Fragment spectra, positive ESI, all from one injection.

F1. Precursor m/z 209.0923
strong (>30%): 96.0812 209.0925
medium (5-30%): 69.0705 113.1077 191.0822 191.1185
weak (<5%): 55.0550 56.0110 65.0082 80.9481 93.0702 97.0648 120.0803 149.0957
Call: Ion formula C10H13N2O3+; adduct and structure open. Retention time: 77 s.
Fragment ions: 55.0550 C4H7+; 69.0705 C5H9+; 93.0702 C7H9+; 96.0812 C6H10N+; 97.0648 C6H9O+; 120.0803 C8H10N+ (loss of C2H3NO3); 191.0822 C10H11N2O2+ (loss of H2O); 209.0925 C10H13N2O3+ precursor
Candidates for C10H12N2O3 [M+H]+, with the chance of each: O=C(O)c1cnc2n(c1=O)CCCCC2 0.30; CC1CCCc2ncc(C(=O)O)c(=O)n21 0.11; O=C(O)c1cn2c(nc1=O)CCCCC2 0.04; not listed 0.55

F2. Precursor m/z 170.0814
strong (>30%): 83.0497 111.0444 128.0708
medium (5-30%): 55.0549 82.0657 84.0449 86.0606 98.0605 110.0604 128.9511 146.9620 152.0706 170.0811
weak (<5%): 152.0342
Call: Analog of 2-Acetamidophenol (CC(=O)Nc1ccccc1O); mass difference +18.0106, +H2O. (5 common, 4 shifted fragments) Ion formula C8H12NO3+. Reads as water added: a hydrated form, or a less dehydrated ion of the same compound. The scaffold is a hypothesis. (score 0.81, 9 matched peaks). Retention time: 67 s.
Fragment ions: 82.0657 C5H8N+ (loss of C3H4O3); 83.0497 C5H7O+ (loss of C3H5NO2); 98.0605 C5H8NO+ (loss of C3H4O2); 110.0604 C6H8NO+ (loss of C2H4O2); 111.0444 C6H7O2+ (loss of C2H5NO); 128.0708 C6H10NO2+ (loss of C2H2O); 152.0706 C8H10NO2+ (loss of H2O); 170.0811 C8H12NO3+ precursor

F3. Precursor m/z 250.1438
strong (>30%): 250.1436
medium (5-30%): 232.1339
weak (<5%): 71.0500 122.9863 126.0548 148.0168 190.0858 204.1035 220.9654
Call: Ion formula C14H20NO3+; adduct and structure open. Retention time: 81 s.
Fragment ions: 71.0500 C4H7O+; 126.0548 C6H8NO2+; 190.0858 C11H12NO2+ (loss of C3H8O); 232.1339 C14H18NO2+ (loss of H2O); 250.1436 C14H20NO3+ precursor

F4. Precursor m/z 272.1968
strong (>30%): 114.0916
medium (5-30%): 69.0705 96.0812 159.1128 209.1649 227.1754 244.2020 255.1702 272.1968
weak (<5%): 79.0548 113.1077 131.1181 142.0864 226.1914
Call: Ion formula C13H26N3O3+; adduct and structure open. Retention time: 79 s.
Fragment ions: 69.0705 C5H9+; 96.0812 C6H10N+; 114.0916 C6H12NO+; 131.1181 C6H15N2O+; 159.1128 C7H15N2O2+; 209.1649 C12H21N2O+ (loss of CH5NO2); 227.1754 C12H23N2O2+ (loss of CH3NO); 244.2020 C12H26N3O2+ (loss of CO); 255.1702 C13H23N2O3+ (loss of NH3); 272.1968 C13H26N3O3+ precursor
Candidates for C13H25N3O3 [M+H]+, with the chance of each: NC(=O)CCCCCNC(=O)CCCCCNC=O (in silico) 0.10; not listed 0.90

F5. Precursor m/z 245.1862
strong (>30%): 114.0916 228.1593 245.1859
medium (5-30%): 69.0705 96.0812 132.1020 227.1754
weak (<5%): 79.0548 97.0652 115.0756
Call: Ion formula C12H25N2O3+; adduct and structure open. Retention time: 76 s.
Fragment ions: 69.0705 C5H9+; 79.0548 C6H7+; 96.0812 C6H10N+; 114.0916 C6H12NO+; 115.0756 C6H11O2+; 132.1020 C6H14NO2+; 227.1754 C12H23N2O2+ (loss of H2O); 228.1593 C12H22NO3+ (loss of NH3); 245.1859 C12H25N2O3+ precursor

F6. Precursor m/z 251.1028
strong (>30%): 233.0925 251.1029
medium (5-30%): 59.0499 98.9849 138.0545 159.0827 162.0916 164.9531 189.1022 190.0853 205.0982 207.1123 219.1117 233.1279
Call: Ion formula C12H15N2O4+; adduct and structure open. Retention time: 75 s.
Fragment ions: 59.0499 C3H7O+; 138.0545 C7H8NO2+; 162.0916 C10H12NO+ (loss of C2H3NO3); 189.1022 C11H13N2O+ (loss of CH2O3); 205.0982 C11H13N2O2+ (loss of CH2O2); 233.0925 C12H13N2O3+ (loss of H2O); 251.1029 C12H15N2O4+ precursor

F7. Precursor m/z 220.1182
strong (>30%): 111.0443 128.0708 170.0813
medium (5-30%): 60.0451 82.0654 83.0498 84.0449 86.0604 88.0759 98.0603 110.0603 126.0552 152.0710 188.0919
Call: C9H18NO5+; most likely C9H17NO5 as [M+H]+. No structure assigned. Retention time: 67 s.
Fragment ions: 60.0451 C2H6NO+; 82.0654 C5H8N+; 83.0498 C5H7O+; 84.0449 C4H6NO+; 86.0604 C4H8NO+; 88.0759 C4H10NO+; 98.0603 C5H8NO+; 110.0603 C6H8NO+; 111.0443 C6H7O2+; 126.0552 C6H8NO2+ (loss of C3H10O3); 128.0708 C6H10NO2+ (loss of C3H8O3); 152.0710 C8H10NO2+ (loss of CH8O3); 170.0813 C8H12NO3+ (loss of CH6O2); 188.0919 C8H14NO4+ (loss of CH4O)

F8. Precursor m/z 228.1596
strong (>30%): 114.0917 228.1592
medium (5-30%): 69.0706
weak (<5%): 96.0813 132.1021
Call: Ion formula C12H22NO3+; adduct and structure open. Retention time: 77 s.
Fragment ions: 69.0706 C5H9+; 96.0813 C6H10N+; 114.0917 C6H12NO+; 132.1021 C6H14NO2+ (loss of C6H8O); 228.1592 C12H22NO3+ precursor

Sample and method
Source given for the study: environmental samples
Instrument: Q Exactive
This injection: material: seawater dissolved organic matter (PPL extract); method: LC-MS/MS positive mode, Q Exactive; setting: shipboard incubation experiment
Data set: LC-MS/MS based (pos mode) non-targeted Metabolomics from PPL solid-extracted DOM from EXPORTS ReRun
